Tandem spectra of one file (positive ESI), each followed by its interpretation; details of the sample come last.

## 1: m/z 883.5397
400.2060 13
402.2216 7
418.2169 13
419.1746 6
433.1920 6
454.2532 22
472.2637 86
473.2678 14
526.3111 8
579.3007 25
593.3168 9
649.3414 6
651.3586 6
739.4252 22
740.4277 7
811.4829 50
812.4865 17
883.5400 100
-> Not annotated. Retention time: 9.1 min.

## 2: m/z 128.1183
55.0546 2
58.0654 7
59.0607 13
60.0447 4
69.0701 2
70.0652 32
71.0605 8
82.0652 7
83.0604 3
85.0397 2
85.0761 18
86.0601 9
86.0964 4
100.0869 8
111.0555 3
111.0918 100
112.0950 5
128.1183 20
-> The ion is C6H14N3+. Retention time: 9.8 min.
Possible structures for C6H13N3 [M+H]+ (probability): 2-(2-methyl-4,5-dihydroimidazol-1-yl)ethanamine, CC1=NCCN1CCN 10%; not listed 90%
Annotated peaks: 58.0654 = C3H8N+ (loss of C3H6N2); 59.0607 = C2H7N2+ (loss of C4H7N); 70.0652 = C4H8N+ (loss of C2H6N2); 71.0605 = C3H7N2+ (loss of C3H7N); 82.0652 = C5H8N+ (loss of CH6N2); 85.0761 = C4H9N2+ (loss of C2H5N); 100.0869 = C4H10N3+ (loss of C2H4); 111.0918 = C6H11N2+ (loss of NH3); 128.1183 = precursor

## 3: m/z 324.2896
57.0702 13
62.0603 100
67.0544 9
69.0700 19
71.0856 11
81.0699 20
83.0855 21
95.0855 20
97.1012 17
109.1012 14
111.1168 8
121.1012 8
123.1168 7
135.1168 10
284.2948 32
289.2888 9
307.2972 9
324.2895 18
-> NAE 18:2, C20H37NO2, [M+H]+; N-acylethanolamine by its class-specific fragments. Retention time: 8.9 min.
Annotated peaks: 57.0702 = C4H9+; 62.0603 = C2H8NO+; 67.0544 = C5H7+; 69.0700 = C5H9+; 71.0856 = C5H11+; 81.0699 = C6H9+; 83.0855 = C6H11+; 95.0855 = C7H11+; 97.1012 = C7H13+; 109.1012 = C8H13+; 111.1168 = C8H15+; 121.1012 = C9H13+; 123.1168 = C9H15+; 135.1168 = C10H15+ (loss of C10H23NO2); 324.2895 = precursor

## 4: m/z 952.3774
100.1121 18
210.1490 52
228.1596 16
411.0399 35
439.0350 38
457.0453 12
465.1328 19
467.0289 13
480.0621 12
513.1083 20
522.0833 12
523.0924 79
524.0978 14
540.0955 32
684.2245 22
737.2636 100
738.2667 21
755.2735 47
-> Unassigned. Retention time: 9.1 min.

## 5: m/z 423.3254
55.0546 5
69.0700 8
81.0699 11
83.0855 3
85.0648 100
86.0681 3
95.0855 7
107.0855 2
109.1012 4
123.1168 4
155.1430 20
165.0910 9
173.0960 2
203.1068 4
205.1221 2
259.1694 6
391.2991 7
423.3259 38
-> Tentative composition C29H43O2+. Retention time: 9.5 min.
Annotated peaks: 55.0546 = C4H7+; 69.0700 = C5H9+; 81.0699 = C6H9+; 85.0648 = C5H9O+; 95.0855 = C7H11+; 155.1430 = C10H19O+; 165.0910 = C10H13O2+; 259.1694 = C17H23O2+ (loss of C12H20); 391.2991 = C28H39O+ (loss of CH4O); 423.3259 = precursor

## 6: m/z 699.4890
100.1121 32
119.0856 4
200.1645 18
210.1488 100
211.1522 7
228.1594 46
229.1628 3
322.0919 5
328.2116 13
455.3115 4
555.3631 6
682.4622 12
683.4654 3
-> Enniatin A, C36H63N3O9, [M+NH4]+, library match (level 2). SMILES O1C(=O)C(C(C)CC)N(C)C(=O)C(C(C)C)OC(=O)C(C(C)CC)N(C)C(=O)C(C(C)C)OC(=O)C(C(C)CC)N(C)C(=O)C1C(C)C Regioisomers cannot be ruled out by MS2. Belongs to Peptidomimetics. Retention time: 9.2 min.
Annotated peaks: 100.1121 = C6H14N+; 200.1645 = C11H22NO2+; 210.1488 = C12H20NO2+; 228.1594 = C12H22NO3+; 328.2116 = C17H30NO5+; 455.3115 = C24H43N2O6+; 555.3631 = C29H51N2O8+ (loss of C7H16N2O); 682.4622 = C36H64N3O9+ (loss of NH3)

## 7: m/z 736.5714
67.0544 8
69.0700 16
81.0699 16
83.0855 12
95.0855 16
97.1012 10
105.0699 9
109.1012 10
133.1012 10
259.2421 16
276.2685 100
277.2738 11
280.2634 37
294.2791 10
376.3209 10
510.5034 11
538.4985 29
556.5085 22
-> C43H78NO8+; most likely C43H77NO8 as [M+H]+. No structure assigned. Retention time: 9.9 min.
Annotated peaks: 67.0544 = C5H7+; 69.0700 = C5H9+; 81.0699 = C6H9+; 83.0855 = C6H11+; 95.0855 = C7H11+; 97.1012 = C7H13+; 105.0699 = C8H9+; 109.1012 = C8H13+; 133.1012 = C10H13+; 259.2421 = C19H31+; 276.2685 = C19H34N+; 280.2634 = C18H34NO+; 294.2791 = C19H36NO+; 376.3209 = C24H42NO2+; 510.5034 = C36H64N+; 538.4985 = C37H64NO+ (loss of C6H14O7); 556.5085 = C37H66NO2+ (loss of C6H12O6)

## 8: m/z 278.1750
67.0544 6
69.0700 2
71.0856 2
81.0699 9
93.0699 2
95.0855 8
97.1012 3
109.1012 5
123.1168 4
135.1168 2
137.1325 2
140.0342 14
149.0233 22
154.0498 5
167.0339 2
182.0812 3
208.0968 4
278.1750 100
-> C16H24NO3+; most likely C16H23NO3 as [M+H]+. No structure assigned. Retention time: 9.3 min.
Annotated peaks: 67.0544 = C5H7+; 69.0700 = C5H9+; 71.0856 = C5H11+; 81.0699 = C6H9+ (loss of C10H15NO3); 93.0699 = C7H9+ (loss of C9H15NO3); 95.0855 = C7H11+ (loss of C9H13NO3); 97.1012 = C7H13+ (loss of C9H11NO3); 109.1012 = C8H13+ (loss of C8H11NO3); 123.1168 = C9H15+ (loss of C7H9NO3); 135.1168 = C10H15+ (loss of C6H9NO3); 137.1325 = C10H17+ (loss of C6H7NO3); 140.0342 = C6H6NO3+ (loss of C10H18); 149.0233 = C8H5O3+ (loss of C8H19N); 154.0498 = C7H8NO3+ (loss of C9H16); 182.0812 = C9H12NO3+ (loss of C7H12); 208.0968 = C11H14NO3+ (loss of C5H10); 278.1750 = precursor

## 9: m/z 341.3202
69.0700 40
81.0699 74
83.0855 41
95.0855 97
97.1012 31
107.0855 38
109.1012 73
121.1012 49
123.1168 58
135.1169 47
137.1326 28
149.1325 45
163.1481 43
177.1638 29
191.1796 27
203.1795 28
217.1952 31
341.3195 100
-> The ion is C25H41+. Retention time: 9.2 min.
Annotated peaks: 69.0700 = C5H9+; 81.0699 = C6H9+; 83.0855 = C6H11+; 95.0855 = C7H11+; 97.1012 = C7H13+; 107.0855 = C8H11+; 109.1012 = C8H13+; 121.1012 = C9H13+; 123.1168 = C9H15+; 135.1169 = C10H15+; 137.1326 = C10H17+; 149.1325 = C11H17+ (loss of C14H24); 163.1481 = C12H19+ (loss of C13H22); 177.1638 = C13H21+ (loss of C12H20); 191.1796 = C14H23+ (loss of C11H18); 203.1795 = C15H23+ (loss of C10H18); 217.1952 = C16H25+ (loss of C9H16); 341.3195 = precursor

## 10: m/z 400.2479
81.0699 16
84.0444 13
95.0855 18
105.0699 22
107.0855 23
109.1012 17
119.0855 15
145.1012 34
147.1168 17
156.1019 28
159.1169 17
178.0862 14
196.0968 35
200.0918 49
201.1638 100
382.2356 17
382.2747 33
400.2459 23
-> C24H34NO4+; most likely C24H33NO4 as [M+H]+. No structure assigned. Retention time: 9.0 min.
Possible structures for C24H33NO4 [M+H]+ (probability): CC=CC=CC1C=CC2CC(C)CCC2C1(C)C(=O)C1C(=O)NC(C(C)O)C1=O 17%; CC=CC=CC1C=CC2CC(C)CCC2C1(C)C(=O)C1=C(O)C(CO)N(C)C1=O (in silico) 7%; not listed 76%
Annotated peaks: 81.0699 = C6H9+; 84.0444 = C4H6NO+; 95.0855 = C7H11+; 105.0699 = C8H9+; 107.0855 = C8H11+; 109.1012 = C8H13+; 119.0855 = C9H11+; 145.1012 = C11H13+; 147.1168 = C11H15+; 156.1019 = C8H14NO2+; 159.1169 = C12H15+; 178.0862 = C10H12NO2+; 196.0968 = C10H14NO3+; 200.0918 = C9H14NO4+; 201.1638 = C15H21+ (loss of C9H13NO4); 400.2459 = precursor

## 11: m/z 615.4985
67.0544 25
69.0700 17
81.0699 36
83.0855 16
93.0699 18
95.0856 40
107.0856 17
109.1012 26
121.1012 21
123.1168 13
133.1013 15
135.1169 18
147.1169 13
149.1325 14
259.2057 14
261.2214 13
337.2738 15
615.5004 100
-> The ion is C39H67O5+. Likely class: Glycerolipids. Retention time: 9.4 min.
Annotated peaks: 67.0544 = C5H7+; 69.0700 = C5H9+; 81.0699 = C6H9+; 83.0855 = C6H11+; 93.0699 = C7H9+; 95.0856 = C7H11+; 107.0856 = C8H11+; 109.1012 = C8H13+; 121.1012 = C9H13+; 123.1168 = C9H15+; 133.1013 = C10H13+; 135.1169 = C10H15+; 147.1169 = C11H15+; 149.1325 = C11H17+; 259.2057 = C18H27O+; 261.2214 = C18H29O+; 337.2738 = C21H37O3+; 615.5004 = precursor

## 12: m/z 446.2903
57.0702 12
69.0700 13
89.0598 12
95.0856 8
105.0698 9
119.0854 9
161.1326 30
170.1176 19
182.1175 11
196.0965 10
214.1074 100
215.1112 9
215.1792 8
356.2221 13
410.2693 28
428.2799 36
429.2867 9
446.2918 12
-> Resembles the [M+H]+ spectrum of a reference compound (CCC(C)c1c(O)c(C(=O)C2C3C(C)CC(C)CC3C=CC2C2(C)OC2C)c(O)n1C, m/z 430.2952); the precursor differs by +O. That gives C26H39NO5 ([M+H]+). The scaffold is a hypothesis. Retention time: 9.5 min.
Annotated peaks: 57.0702 = C4H9+; 69.0700 = C5H9+; 95.0856 = C7H11+; 105.0698 = C8H9+; 119.0854 = C9H11+; 161.1326 = C12H17+; 170.1176 = C9H16NO2+; 182.1175 = C10H16NO2+; 196.0965 = C10H14NO3+; 214.1074 = C10H16NO4+; 215.1792 = C16H23+; 356.2221 = C22H30NO3+ (loss of C4H10O2); 410.2693 = C26H36NO3+ (loss of 2 H2O); 428.2799 = C26H38NO4+ (loss of H2O); 446.2918 = precursor

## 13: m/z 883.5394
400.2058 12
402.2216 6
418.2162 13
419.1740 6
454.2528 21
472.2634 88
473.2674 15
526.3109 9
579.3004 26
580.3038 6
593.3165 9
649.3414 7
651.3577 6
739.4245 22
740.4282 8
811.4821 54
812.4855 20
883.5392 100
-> No annotation. Retention time: 9.5 min.

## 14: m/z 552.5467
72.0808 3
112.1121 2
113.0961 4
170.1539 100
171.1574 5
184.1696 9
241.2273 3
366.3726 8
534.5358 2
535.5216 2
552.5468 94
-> C34H70N3O2+; most likely C34H69N3O2 as [M+H]+. No structure assigned. Likely class: Fatty Acyls. Retention time: 9.1 min.
Possible structures for C34H69N3O2 [M+H]+ (probability): CCCCCCCCCCCCCCCCCCCC(=O)NCCCCNCCCNC(=O)CCCCCC (in silico) 12%; not listed 88%
Annotated peaks: 113.0961 = C7H13O+; 170.1539 = C10H20NO+; 184.1696 = C11H22NO+; 366.3726 = C24H48NO+ (loss of C10H22N2O); 552.5468 = precursor

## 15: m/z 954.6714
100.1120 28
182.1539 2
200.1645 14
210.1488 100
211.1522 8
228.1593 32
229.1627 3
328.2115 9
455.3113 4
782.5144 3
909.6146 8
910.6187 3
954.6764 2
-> No confident match or formula. Retention time: 9.2 min.

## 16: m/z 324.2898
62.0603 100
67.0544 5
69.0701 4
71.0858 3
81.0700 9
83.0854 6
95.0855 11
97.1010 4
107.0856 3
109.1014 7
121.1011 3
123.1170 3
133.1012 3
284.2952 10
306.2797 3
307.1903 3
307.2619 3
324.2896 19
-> Lipid NAE 18:2 (C20H37NO2, [M+H]+); chains and positions are not fixed. Retention time: 9.6 min.
Annotated peaks: 62.0603 = C2H8NO+; 67.0544 = C5H7+; 69.0701 = C5H9+; 81.0700 = C6H9+; 83.0854 = C6H11+; 95.0855 = C7H11+; 97.1010 = C7H13+; 109.1014 = C8H13+; 324.2896 = precursor

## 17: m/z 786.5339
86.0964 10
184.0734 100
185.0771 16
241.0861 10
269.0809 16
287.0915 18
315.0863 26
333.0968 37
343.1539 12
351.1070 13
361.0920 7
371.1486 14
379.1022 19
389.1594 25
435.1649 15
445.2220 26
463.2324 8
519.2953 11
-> Not annotated. Retention time: 9.7 min.

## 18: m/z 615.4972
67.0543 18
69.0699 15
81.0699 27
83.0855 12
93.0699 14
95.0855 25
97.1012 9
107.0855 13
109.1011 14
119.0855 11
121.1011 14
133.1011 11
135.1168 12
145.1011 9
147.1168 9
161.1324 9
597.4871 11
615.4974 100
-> The ion is C39H67O5+. Likely class: Glycerolipids. Retention time: 9.8 min.
Annotated peaks: 67.0543 = C5H7+; 69.0699 = C5H9+; 81.0699 = C6H9+; 83.0855 = C6H11+; 93.0699 = C7H9+; 95.0855 = C7H11+; 97.1012 = C7H13+; 107.0855 = C8H11+; 109.1011 = C8H13+; 119.0855 = C9H11+; 121.1011 = C9H13+; 133.1011 = C10H13+; 135.1168 = C10H15+; 145.1011 = C11H13+; 147.1168 = C11H15+; 161.1324 = C12H17+; 597.4871 = C39H65O4+ (loss of H2O); 615.4974 = precursor

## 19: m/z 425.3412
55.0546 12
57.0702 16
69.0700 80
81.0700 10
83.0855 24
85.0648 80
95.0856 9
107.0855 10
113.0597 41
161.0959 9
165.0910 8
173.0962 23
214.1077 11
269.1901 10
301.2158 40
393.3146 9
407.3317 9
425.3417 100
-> C29H45O2+; most likely C29H44O2 as [M+H]+. No structure assigned. Likely class: Steroids and steroid derivatives. Retention time: 9.9 min.
Annotated peaks: 55.0546 = C4H7+; 57.0702 = C4H9+; 69.0700 = C5H9+; 81.0700 = C6H9+; 83.0855 = C6H11+; 85.0648 = C5H9O+; 95.0856 = C7H11+; 107.0855 = C8H11+; 113.0597 = C6H9O2+; 161.0959 = C11H13O+; 165.0910 = C10H13O2+; 173.0962 = C12H13O+; 269.1901 = C19H25O+ (loss of C10H20O); 301.2158 = C20H29O2+ (loss of C9H16); 393.3146 = C28H41O+ (loss of CH4O); 407.3317 = C29H43O+ (loss of H2O); 425.3417 = precursor

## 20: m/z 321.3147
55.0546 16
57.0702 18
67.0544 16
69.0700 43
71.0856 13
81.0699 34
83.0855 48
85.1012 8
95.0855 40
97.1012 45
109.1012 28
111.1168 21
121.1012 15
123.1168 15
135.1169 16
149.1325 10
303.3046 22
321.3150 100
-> The ion is C22H41O+. Retention time: 9.2 min.
Annotated peaks: 55.0546 = C4H7+; 57.0702 = C4H9+; 67.0544 = C5H7+; 69.0700 = C5H9+; 71.0856 = C5H11+; 81.0699 = C6H9+; 83.0855 = C6H11+; 85.1012 = C6H13+; 95.0855 = C7H11+; 97.1012 = C7H13+; 109.1012 = C8H13+; 111.1168 = C8H15+; 121.1012 = C9H13+; 123.1168 = C9H15+ (loss of C13H26O); 135.1169 = C10H15+ (loss of C12H26O); 149.1325 = C11H17+ (loss of C11H24O); 303.3046 = C22H39+ (loss of H2O); 321.3150 = precursor

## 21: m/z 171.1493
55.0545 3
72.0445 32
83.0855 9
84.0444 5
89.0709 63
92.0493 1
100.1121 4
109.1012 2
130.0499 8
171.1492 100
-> C9H19N2O+; most likely C9H18N2O as [M+H]+. No structure assigned. Retention time: 9.4 min.
Possible structures for C9H18N2O [M+H]+ (probability): 3-Cyclohexyl-1,1-dimethylurea, CN(C)C(=O)NC1CCCCC1 14%; not listed 86%
Annotated peaks: 55.0545 = C4H7+ (loss of C5H12N2O); 72.0445 = C3H6NO+ (loss of C6H13N); 83.0855 = C6H11+ (loss of C3H8N2O); 84.0444 = C4H6NO+ (loss of C5H13N); 89.0709 = C3H9N2O+ (loss of C6H10); 100.1121 = C6H14N+ (loss of C3H5NO); 171.1492 = precursor

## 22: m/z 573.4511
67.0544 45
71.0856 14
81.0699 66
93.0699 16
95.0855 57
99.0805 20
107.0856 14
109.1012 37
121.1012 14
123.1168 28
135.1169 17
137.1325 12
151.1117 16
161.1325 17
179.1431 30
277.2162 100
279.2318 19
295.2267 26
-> Tentative composition C36H61O5+. Retention time: 9.4 min.
Annotated peaks: 67.0544 = C5H7+; 71.0856 = C5H11+; 81.0699 = C6H9+; 93.0699 = C7H9+; 95.0855 = C7H11+; 99.0805 = C6H11O+; 107.0856 = C8H11+; 109.1012 = C8H13+; 121.1012 = C9H13+; 123.1168 = C9H15+; 135.1169 = C10H15+; 137.1325 = C10H17+; 151.1117 = C10H15O+; 161.1325 = C12H17+; 179.1431 = C12H19O+; 277.2162 = C18H29O2+; 279.2318 = C18H31O2+; 295.2267 = C18H31O3+

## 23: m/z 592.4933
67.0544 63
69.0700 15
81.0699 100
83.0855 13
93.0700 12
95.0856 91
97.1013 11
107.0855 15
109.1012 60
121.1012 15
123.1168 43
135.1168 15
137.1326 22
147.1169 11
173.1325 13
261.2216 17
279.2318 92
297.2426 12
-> C36H66NO5+; most likely C36H62O5 as [M+NH4]+. No structure assigned. Retention time: 9.7 min.
Annotated peaks: 67.0544 = C5H7+; 69.0700 = C5H9+; 81.0699 = C6H9+; 83.0855 = C6H11+; 93.0700 = C7H9+; 95.0856 = C7H11+; 97.1013 = C7H13+; 107.0855 = C8H11+; 109.1012 = C8H13+; 121.1012 = C9H13+; 123.1168 = C9H15+; 135.1168 = C10H15+; 137.1326 = C10H17+; 147.1169 = C11H15+; 173.1325 = C13H17+; 261.2216 = C18H29O+; 279.2318 = C18H31O2+; 297.2426 = C18H33O3+

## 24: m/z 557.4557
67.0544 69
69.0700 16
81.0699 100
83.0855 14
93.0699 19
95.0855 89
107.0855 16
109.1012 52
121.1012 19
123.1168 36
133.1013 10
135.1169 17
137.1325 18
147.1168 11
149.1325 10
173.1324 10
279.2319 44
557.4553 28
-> The ion is C36H61O4+. Likely class: Fatty Acyls. Retention time: 9.7 min.
Annotated peaks: 67.0544 = C5H7+; 69.0700 = C5H9+; 81.0699 = C6H9+; 83.0855 = C6H11+; 93.0699 = C7H9+; 95.0855 = C7H11+; 107.0855 = C8H11+; 109.1012 = C8H13+; 121.1012 = C9H13+; 123.1168 = C9H15+; 133.1013 = C10H13+; 135.1169 = C10H15+; 137.1325 = C10H17+; 147.1168 = C11H15+; 149.1325 = C11H17+; 173.1324 = C13H17+; 279.2319 = C18H31O2+; 557.4553 = precursor

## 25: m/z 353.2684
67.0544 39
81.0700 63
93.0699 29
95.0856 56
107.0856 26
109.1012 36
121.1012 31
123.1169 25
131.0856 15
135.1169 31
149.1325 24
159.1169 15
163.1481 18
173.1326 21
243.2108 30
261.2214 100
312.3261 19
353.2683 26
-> The ion is C21H37O4+. Likely class: Fatty Acyls. Retention time: 9.0 min.
Annotated peaks: 67.0544 = C5H7+; 81.0700 = C6H9+; 93.0699 = C7H9+; 95.0856 = C7H11+; 107.0856 = C8H11+; 109.1012 = C8H13+; 121.1012 = C9H13+; 123.1169 = C9H15+; 131.0856 = C10H11+; 135.1169 = C10H15+; 149.1325 = C11H17+; 159.1169 = C12H15+ (loss of C9H22O4); 163.1481 = C12H19+ (loss of C9H18O4); 173.1326 = C13H17+ (loss of C8H20O4); 243.2108 = C18H27+ (loss of C3H10O4); 261.2214 = C18H29O+ (loss of C3H8O3); 353.2683 = precursor

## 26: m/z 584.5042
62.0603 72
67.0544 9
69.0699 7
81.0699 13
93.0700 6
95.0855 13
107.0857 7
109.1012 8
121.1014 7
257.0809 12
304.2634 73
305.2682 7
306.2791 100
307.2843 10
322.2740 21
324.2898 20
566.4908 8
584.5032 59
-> C38H66NO3+; most likely C38H65NO3 as [M+H]+. No structure assigned. Retention time: 9.7 min.
Possible structures for C38H65NO3 [M+H]+ (probability): CCC=CCC=CCC=CCCCCCCCC(=O)OCCNC(=O)CCCCCCCC=CCC=CCCCCC (in silico) 10%; CCC=CCC=CCC=CCCCCCCCC(=O)N(CCO)C(=O)CCCCCCCC=CCC=CCCCCC (in silico) 5%; not listed 85%
Annotated peaks: 62.0603 = C2H8NO+; 67.0544 = C5H7+; 69.0699 = C5H9+; 81.0699 = C6H9+; 93.0700 = C7H9+; 95.0855 = C7H11+; 107.0857 = C8H11+; 109.1012 = C8H13+; 121.1014 = C9H13+; 304.2634 = C20H34NO+; 306.2791 = C20H36NO+; 322.2740 = C20H36NO2+; 324.2898 = C20H38NO2+; 566.4908 = C38H64NO2+ (loss of H2O); 584.5032 = precursor

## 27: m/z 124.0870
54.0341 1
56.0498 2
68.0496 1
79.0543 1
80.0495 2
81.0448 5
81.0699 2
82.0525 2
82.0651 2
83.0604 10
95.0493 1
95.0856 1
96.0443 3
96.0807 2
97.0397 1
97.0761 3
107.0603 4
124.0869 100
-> The ion is C6H10N3+. Likely class: Diazines. Retention time: 9.5 min.
Annotated peaks: 54.0341 = C3H4N+ (loss of C3H6N2); 56.0498 = C3H6N+ (loss of C3H4N2); 68.0496 = C4H6N+ (loss of C2H4N2); 80.0495 = C5H6N+ (loss of CH4N2); 81.0448 = C4H5N2+ (loss of C2H5N); 82.0651 = C5H8N+ (loss of CH2N2); 83.0604 = C4H7N2+ (loss of C2H3N); 97.0761 = C5H9N2+ (loss of HCN); 107.0603 = C6H7N2+ (loss of NH3); 124.0869 = precursor

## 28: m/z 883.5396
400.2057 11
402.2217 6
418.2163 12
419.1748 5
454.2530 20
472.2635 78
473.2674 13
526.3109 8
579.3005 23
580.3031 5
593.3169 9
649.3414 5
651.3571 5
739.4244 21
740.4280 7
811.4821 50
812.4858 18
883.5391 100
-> Not annotated. Retention time: 9.6 min.

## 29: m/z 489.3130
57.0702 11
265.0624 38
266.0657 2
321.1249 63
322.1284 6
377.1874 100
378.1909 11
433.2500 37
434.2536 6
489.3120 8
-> C29H46O4P+; most likely C29H45O4P as [M+H]+. No structure assigned. Likely class: Organic phosphoric acids and derivatives. Retention time: 9.4 min.
Possible structures for C29H45O4P [M+H]+ (probability): bis(2,4-ditert-butylphenyl) methyl phosphate, COP(=O)(Oc1ccc(C(C)(C)C)cc1C(C)(C)C)Oc1ccc(C(C)(C)C)cc1C(C)(C)C 30%; Cc1cc(C(C)(C)C)c(OP(=O)(O)Oc2ccc(C(C)(C)C)cc2C(C)(C)C)c(C(C)(C)C)c1 (in silico) 8%; not listed 62%
Annotated peaks: 57.0702 = C4H9+; 265.0624 = C13H14O4P+; 321.1249 = C17H22O4P+ (loss of C12H24); 377.1874 = C21H30O4P+ (loss of C8H16); 433.2500 = C25H38O4P+ (loss of C4H8); 489.3120 = precursor

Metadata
Sample origin: Alternaria
Instrument: Q Exactive
Study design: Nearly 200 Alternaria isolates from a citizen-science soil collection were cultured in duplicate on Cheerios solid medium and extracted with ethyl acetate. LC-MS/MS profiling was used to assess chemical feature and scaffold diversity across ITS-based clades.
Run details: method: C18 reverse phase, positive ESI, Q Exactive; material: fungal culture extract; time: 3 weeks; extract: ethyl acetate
Dataset: Chemical and Genetic Fungal Diversity
